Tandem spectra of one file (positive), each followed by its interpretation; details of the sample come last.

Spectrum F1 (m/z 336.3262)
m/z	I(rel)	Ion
336.3263	100	C22H42NO+ precursor
319.2994	71	C22H39O+ (loss of NH3)
301.2895	24	C22H37+ (loss of H2O + NH3)
254.2492	3	C16H32NO+ (loss of C6H10)
240.2329	4	C15H30NO+ (loss of C7H12)
221.2267	3	C16H29+
147.1165	5	C11H15+
135.1168	4	C10H15+
133.1018	5	C10H13+
123.1167	5	C9H15+
109.1013	14	C8H13+
107.0856	5	C8H11+
97.1014	12	C7H13+
95.0857	33	C7H11+
91.0545	5	C7H7+
83.0857	19	C6H11+
81.0701	45	C6H9+
79.0543	4	C6H7+
69.0702	30	C5H9+
67.0546	31	C5H7+
57.0704	11	C4H9+
55.0547	35	C4H7+
Interpretation: Ion formula C22H42NO+; adduct and structure open. RT = 19.3 min

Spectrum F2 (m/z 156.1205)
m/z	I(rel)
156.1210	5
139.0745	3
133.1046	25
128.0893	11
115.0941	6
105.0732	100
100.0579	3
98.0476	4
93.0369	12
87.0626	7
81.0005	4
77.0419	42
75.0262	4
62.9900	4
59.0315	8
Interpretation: Unassigned. RT = 19.3 min

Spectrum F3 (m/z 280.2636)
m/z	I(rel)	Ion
280.2640	100	C18H34NO+ precursor
263.2368	67	C18H31O+ (loss of NH3)
245.2263	36	C18H29+ (loss of H2O + NH3)
193.0586	4
165.1640	7	C12H21+
163.1477	4	C12H19+
151.1488	5	C11H19+
149.1326	5	C11H17+
147.1169	5	C11H15+
123.1167	5	C9H15+
109.1014	17	C8H13+
97.1013	9	C7H13+
95.0859	37	C7H11+
91.0541	6	C7H7+
83.0858	18	C6H11+
81.0701	31	C6H9+
79.0544	4	C6H7+
69.0701	26	C5H9+
67.0546	28	C5H7+
57.0703	8	C4H9+
55.0547	27	C4H7+
55.0183	4	C3H3O+
Interpretation: Ion formula C18H34NO+; adduct and structure open. Class: Fatty Acyls. RT = 19.4 min

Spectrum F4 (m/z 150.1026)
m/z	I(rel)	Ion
150.1028	100	C8H12N3+ precursor
133.0758	4	C8H9N2+ (loss of NH3)
110.0841	20
109.0763	65	C6H9N2+ (loss of C2H3N)
95.0606	4	C5H7N2+ (loss of C3H5N)
85.9031	3
68.0499	27	C4H6N+ (loss of C4H6N2)
67.0292	3	C3H3N2+ (loss of C5H9N)
Interpretation: Ion formula C8H12N3+; adduct and structure open. RT = 19.5 min

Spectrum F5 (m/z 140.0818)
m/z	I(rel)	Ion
140.0819	19	C6H10N3O+ precursor
122.0715	11	C6H8N3+ (loss of H2O)
116.9721	6
99.0556	22	C4H7N2O+ (loss of C2H3N)
98.0715	20	C4H8N3+ (loss of C2H2O)
58.0292	100	C2H4NO+ (loss of C4H6N2)
57.9352	4
57.0452	7	C2H5N2+ (loss of C4H5NO)
56.0500	4	C3H6N+ (loss of C3H4N2O)
Interpretation: Ion formula C6H10N3O+; adduct and structure open. RT = 19.9 min

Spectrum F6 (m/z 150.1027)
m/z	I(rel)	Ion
150.1029	100	C8H12N3+ precursor
133.0764	2
123.0918	2
110.0840	10
109.0764	75	C6H9N2+ (loss of C2H3N)
109.0397	5
82.0652	2
68.0498	21	C4H6N+ (loss of C4H6N2)
67.0294	2
Interpretation: Ion formula C8H12N3+; adduct and structure open. RT = 20.0 min

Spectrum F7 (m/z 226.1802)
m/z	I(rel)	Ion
226.1802	100	C13H24NO2+ precursor
209.1545	69	C13H21O2+ (loss of NH3)
191.1433	42	C13H19O+ (loss of H2O + NH3)
180.1743	7	C12H22N+ (loss of CH2O2)
173.1329	100	C13H17+ (loss of 2 H2O + NH3)
163.1483	44	C12H19+ (loss of CH5NO2)
149.1331	28	C11H17+ (loss of C2H7NO2)
147.1170	8	C11H15+ (loss of C2H9NO2)
131.0858	36	C10H11+ (loss of C3H13NO2)
121.1014	19	C9H13+
109.1014	6	C8H13+
107.0858	39	C8H11+
95.0858	98	C7H11+
93.0702	42	C7H9+
91.0545	25	C7H7+
83.0858	11	C6H11+
81.0701	95	C6H9+
79.0544	42	C6H7+
71.0497	6	C4H7O+
69.0702	18	C5H9+
67.0546	49	C5H7+
55.0547	31	C4H7+
Interpretation: Ion formula C13H24NO2+; adduct and structure open. RT = 20.5 min

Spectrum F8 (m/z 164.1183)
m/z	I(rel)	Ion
164.1185	100	C9H14N3+ precursor
135.8579	5
123.0919	35	C7H11N2+ (loss of C2H3N)
123.0788	20	C6H9N3+•
123.0674	6
118.0824	5
82.0652	18	C5H8N+ (loss of C4H6N2)
81.0449	5	C4H5N2+ (loss of C5H9N)
65.8987	4
55.0546	5	C4H7+
Interpretation: Ion formula C9H14N3+; adduct and structure open. RT = 21.6 min

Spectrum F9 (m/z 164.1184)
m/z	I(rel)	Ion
164.1187	100	C9H14N3+ precursor
123.0919	26	C7H11N2+ (loss of C2H3N)
123.0790	14	C6H9N3+•
82.0651	8	C5H8N+ (loss of C4H6N2)
76.0910	5
66.0772	5
Interpretation: Ion formula C9H14N3+; adduct and structure open. RT = 22.0 min

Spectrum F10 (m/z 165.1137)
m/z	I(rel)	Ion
165.1138	88	C8H13N4+ precursor
150.1028	8
148.0871	32	C8H10N3+ (loss of NH3)
124.0873	100	C6H10N3+ (loss of C2H3N)
124.0509	4
123.0797	4
122.0713	4
109.0762	3
107.0607	15	C6H7N2+ (loss of C2H6N2)
100.0396	3
97.0764	2
83.0605	92	C4H7N2+ (loss of C4H6N2)
83.0242	28
82.0528	13
81.0450	3
66.0341	10	C4H4N+ (loss of C4H9N3)
59.0608	37	C2H7N2+
54.0343	2
Interpretation: Ion formula C8H13N4+; adduct and structure open. RT = 22.3 min

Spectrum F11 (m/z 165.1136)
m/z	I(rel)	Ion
165.1137	100	C8H13N4+ precursor
148.0872	46	C8H10N3+ (loss of NH3)
124.0869	8	C6H10N3+ (loss of C2H3N)
107.0606	7	C6H7N2+ (loss of C2H6N2)
83.0606	76	C4H7N2+ (loss of C4H6N2)
66.0342	13	C4H4N+ (loss of C4H9N3)
Interpretation: Ion formula C8H13N4+; adduct and structure open. RT = 22.7 min

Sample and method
Run type: medium control
Dataset: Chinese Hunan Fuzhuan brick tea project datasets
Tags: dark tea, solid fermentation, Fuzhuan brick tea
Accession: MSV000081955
